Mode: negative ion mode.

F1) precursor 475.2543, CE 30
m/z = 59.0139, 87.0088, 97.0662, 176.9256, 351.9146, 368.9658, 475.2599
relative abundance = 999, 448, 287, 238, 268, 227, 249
annotation = C2H3O2-, C3H3O3-, C6H9O-, -, -, -, precursor
ID: The ion is C23H39O10-. Observed at 8.7 min.

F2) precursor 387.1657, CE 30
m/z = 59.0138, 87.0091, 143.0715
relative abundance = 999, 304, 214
annotation = C2H3O2-, C3H3O3-, C7H11O3-
ID: The ion is C18H27O9-. Observed at 8.7 min.

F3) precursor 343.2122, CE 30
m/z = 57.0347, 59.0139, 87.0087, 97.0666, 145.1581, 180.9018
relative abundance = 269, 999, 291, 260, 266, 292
annotation = C3H5O-, C2H3O2-, C3H3O3-, C6H9O-, -, -
ID: The ion is C18H31O6-. Observed at 8.7 min.

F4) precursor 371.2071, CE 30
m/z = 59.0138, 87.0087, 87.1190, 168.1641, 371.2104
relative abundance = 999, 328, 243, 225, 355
annotation = C2H3O2-, C3H3O3-, -, -, precursor
ID: The ion is C19H31O7-. Observed at 8.7 min.

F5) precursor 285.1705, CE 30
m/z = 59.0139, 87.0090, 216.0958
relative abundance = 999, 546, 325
annotation = C2H3O2-, C3H3O3-, -
ID: The ion is C15H25O5-. Observed at 8.7 min.

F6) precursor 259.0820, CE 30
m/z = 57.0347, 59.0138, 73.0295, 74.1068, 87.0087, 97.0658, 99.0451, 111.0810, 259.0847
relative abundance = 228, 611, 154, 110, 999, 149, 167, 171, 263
annotation = C3H5O-, C2H3O2-, C3H5O2-, -, C3H3O3-, C6H9O-, C5H7O2-, C7H11O-, precursor
ID: The ion is C11H15O7-. Observed at 8.7 min.

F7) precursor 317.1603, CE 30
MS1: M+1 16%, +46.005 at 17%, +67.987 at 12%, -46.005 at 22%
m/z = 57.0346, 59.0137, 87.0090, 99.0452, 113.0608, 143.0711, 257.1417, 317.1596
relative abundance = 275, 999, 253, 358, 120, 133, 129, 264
annotation = C3H5O-, C2H3O2-, C3H3O3-, C5H7O2-, C6H9O2-, C7H11O3-, -, precursor
ID: The ion is C15H25O7-. Observed at 8.8 min.

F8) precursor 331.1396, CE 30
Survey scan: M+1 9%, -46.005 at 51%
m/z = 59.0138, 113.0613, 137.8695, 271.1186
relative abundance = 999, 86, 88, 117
annotation = C2H3O2-, C6H9O2-, -, C13H19O6- loss of C2H4O2
ID: The ion is C15H23O8-. Observed at 8.8 min.

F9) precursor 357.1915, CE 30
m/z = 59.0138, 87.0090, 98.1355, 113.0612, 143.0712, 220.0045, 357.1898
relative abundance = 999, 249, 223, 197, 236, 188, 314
annotation = C2H3O2-, C3H3O3-, -, C6H9O2-, C7H11O3-, -, precursor
ID: The ion is C18H29O7-. Observed at 8.8 min.

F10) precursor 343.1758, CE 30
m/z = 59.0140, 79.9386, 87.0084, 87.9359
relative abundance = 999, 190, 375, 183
annotation = C2H3O2-, -, C3H3O3-, -
ID: The ion is C17H27O7-. Observed at 8.8 min.

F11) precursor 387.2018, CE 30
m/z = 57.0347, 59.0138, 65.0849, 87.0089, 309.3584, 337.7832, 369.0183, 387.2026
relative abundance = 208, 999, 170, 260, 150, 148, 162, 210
annotation = C3H5O-, C2H3O2-, -, C3H3O3-, -, -, -, precursor
ID: The ion is C19H31O8-. Observed at 8.8 min.

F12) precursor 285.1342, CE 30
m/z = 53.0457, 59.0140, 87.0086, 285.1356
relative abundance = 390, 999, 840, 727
annotation = -, C2H3O2-, C3H3O3-, precursor
ID: The ion is C14H21O6-. Observed at 8.8 min.

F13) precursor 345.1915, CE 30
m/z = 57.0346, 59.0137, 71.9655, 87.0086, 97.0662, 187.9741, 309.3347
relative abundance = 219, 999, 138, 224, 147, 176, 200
annotation = C3H5O-, C2H3O2-, -, C3H3O3-, C6H9O-, -, -
ID: The ion is C17H29O7-. Observed at 8.8 min.

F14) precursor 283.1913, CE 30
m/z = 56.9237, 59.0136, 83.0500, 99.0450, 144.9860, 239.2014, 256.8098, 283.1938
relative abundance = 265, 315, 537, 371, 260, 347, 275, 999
annotation = -, C2H3O2-, C5H7O-, C5H7O2-, -, C15H27O2- loss of CO2, -, precursor
ID: The ion is C16H27O4-. Observed at 8.8 min.

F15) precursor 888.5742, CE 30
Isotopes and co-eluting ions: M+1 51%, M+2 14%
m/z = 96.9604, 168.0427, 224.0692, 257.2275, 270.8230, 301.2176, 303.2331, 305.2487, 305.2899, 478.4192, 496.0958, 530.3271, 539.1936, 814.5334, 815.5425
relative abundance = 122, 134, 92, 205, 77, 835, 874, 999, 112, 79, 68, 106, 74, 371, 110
annotation = -, C4H11NO4P-, C7H15NO5P-, C19H29-, -, C20H29O2-, C20H31O2-, C20H33O2-, -, -, -, -, -, -, -
ID: Ion C50H83NO10P-, likely [M+CH3COO]- of C48H80NO8P; structure open. Observed at 8.8 min.

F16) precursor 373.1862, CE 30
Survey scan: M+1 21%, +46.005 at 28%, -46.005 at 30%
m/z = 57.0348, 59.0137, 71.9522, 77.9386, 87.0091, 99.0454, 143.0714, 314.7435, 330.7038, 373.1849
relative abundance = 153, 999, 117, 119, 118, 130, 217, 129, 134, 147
annotation = C3H5O-, C2H3O2-, -, -, C3H3O3-, C5H7O2-, C7H11O3-, -, -, precursor
ID: The ion is C18H29O8-. Observed at 8.8 min.

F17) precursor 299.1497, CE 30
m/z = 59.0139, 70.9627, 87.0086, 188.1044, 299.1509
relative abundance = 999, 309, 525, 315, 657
annotation = C2H3O2-, -, C3H3O3-, -, precursor
ID: The ion is C15H23O6-. Observed at 8.8 min.

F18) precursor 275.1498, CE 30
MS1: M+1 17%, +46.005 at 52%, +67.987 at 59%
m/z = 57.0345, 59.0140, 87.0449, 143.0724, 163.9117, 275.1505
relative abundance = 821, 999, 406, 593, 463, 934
annotation = C3H5O-, C2H3O2-, C4H7O2-, -, -, precursor
ID: The ion is C13H23O6-. Observed at 8.8 min.
Candidates for C13H24O6 [M-H]-, with the chance of each: CC(=O)OCC(O)C1(C)OC(C)(C)C(C)(O)C1(C)O (0.18); other (0.82)

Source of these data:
MS platform: Thermo Orbitrap ID-X Tribrid
Study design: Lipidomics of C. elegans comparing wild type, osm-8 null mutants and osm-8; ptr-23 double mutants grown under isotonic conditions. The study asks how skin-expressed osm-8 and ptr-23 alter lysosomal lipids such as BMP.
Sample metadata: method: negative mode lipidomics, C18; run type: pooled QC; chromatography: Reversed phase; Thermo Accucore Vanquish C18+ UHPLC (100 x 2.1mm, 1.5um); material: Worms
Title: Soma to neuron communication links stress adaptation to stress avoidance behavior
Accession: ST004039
